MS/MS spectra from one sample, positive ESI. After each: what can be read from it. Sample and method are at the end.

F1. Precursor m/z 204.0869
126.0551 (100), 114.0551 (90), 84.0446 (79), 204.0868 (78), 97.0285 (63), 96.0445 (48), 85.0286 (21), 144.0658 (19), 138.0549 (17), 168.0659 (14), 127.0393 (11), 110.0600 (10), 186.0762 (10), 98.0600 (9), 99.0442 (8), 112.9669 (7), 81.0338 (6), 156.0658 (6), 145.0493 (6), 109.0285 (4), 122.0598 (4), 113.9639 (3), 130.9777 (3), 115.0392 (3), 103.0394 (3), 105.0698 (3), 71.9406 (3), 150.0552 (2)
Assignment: Ion formula C8H14NO5+; adduct and structure open. Class: Organooxygen compounds. tR 659 s.
Peak formulas, by exact mass: m/z 81.0338 C5H5O+; m/z 84.0446 C4H6NO+; m/z 85.0286 C4H5O2+; m/z 96.0445 C5H6NO+; m/z 97.0285 C5H5O2+; m/z 98.0600 C5H8NO+; m/z 99.0442 C5H7O2+; m/z 110.0600 C6H8NO+ (C2H6O4 lost); m/z 114.0551 C5H8NO2+ (C3H6O3 lost); m/z 126.0551 C6H8NO2+ (C2H6O3 lost); m/z 127.0393 C6H7O3+ (C2H7NO2 lost); m/z 138.0549 C7H8NO2+ (CH6O3 lost); m/z 144.0658 C6H10NO3+ (C2H4O2 lost); m/z 145.0493 C6H9O4+ (C2H5NO lost); m/z 156.0658 C7H10NO3+ (CH4O2 lost); m/z 168.0659 C8H10NO3+ (2 H2O lost); m/z 186.0762 C8H12NO4+ (H2O lost); m/z 204.0868 precursor

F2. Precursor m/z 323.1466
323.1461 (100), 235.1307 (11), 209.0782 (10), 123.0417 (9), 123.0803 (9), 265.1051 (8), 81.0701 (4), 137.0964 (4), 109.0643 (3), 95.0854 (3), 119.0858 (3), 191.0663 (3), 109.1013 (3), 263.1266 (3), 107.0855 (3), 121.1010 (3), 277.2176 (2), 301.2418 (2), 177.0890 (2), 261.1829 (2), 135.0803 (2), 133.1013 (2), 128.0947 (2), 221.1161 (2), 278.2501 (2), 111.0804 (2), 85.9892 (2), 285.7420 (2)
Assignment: C15H24NaO6+; most likely C15H24O6 as [M+Na]+. No structure assigned. tR 660 s.
Peak formulas, by exact mass: m/z 81.0701 C6H9+; m/z 95.0854 C7H11+; m/z 107.0855 C8H11+; m/z 109.0643 C7H9O+; m/z 109.1013 C8H13+; m/z 111.0804 C7H11O+; m/z 119.0858 C9H11+; m/z 121.1010 C9H13+; m/z 123.0417 C5H8NaO2+; m/z 123.0803 C8H11O+; m/z 133.1013 C10H13+; m/z 135.0803 C9H11O+; m/z 137.0964 C9H13O+; m/z 177.0890 C9H14NaO2+; m/z 209.0782 C9H14NaO4+; m/z 221.1161 C11H18NaO3+; m/z 235.1307 C12H20NaO3+ (C3H4O3 lost); m/z 263.1266 C13H20NaO4+ (C2H4O2 lost); m/z 265.1051 C12H18NaO5+ (C3H6O lost); m/z 323.1461 precursor

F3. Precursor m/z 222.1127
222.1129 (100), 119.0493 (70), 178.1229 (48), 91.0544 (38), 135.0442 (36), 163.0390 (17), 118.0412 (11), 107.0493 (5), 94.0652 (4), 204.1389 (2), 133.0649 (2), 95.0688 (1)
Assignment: Ion formula C12H16NO3+; adduct and structure open. tR 658 s.
Peak formulas, by exact mass: m/z 91.0544 C7H7+; m/z 94.0652 C6H8N+; m/z 107.0493 C7H7O+; m/z 118.0412 C8H6O+•; m/z 119.0493 C8H7O+; m/z 135.0442 C8H7O2+ (C4H9NO lost); m/z 163.0390 C9H7O3+ (C3H9N lost); m/z 178.1229 C11H16NO+ (CO2 lost); m/z 222.1129 precursor

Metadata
Instrument: Q Exactive
Sample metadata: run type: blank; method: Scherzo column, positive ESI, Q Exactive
Study: Tomato Endophyte Positive Mode
Repository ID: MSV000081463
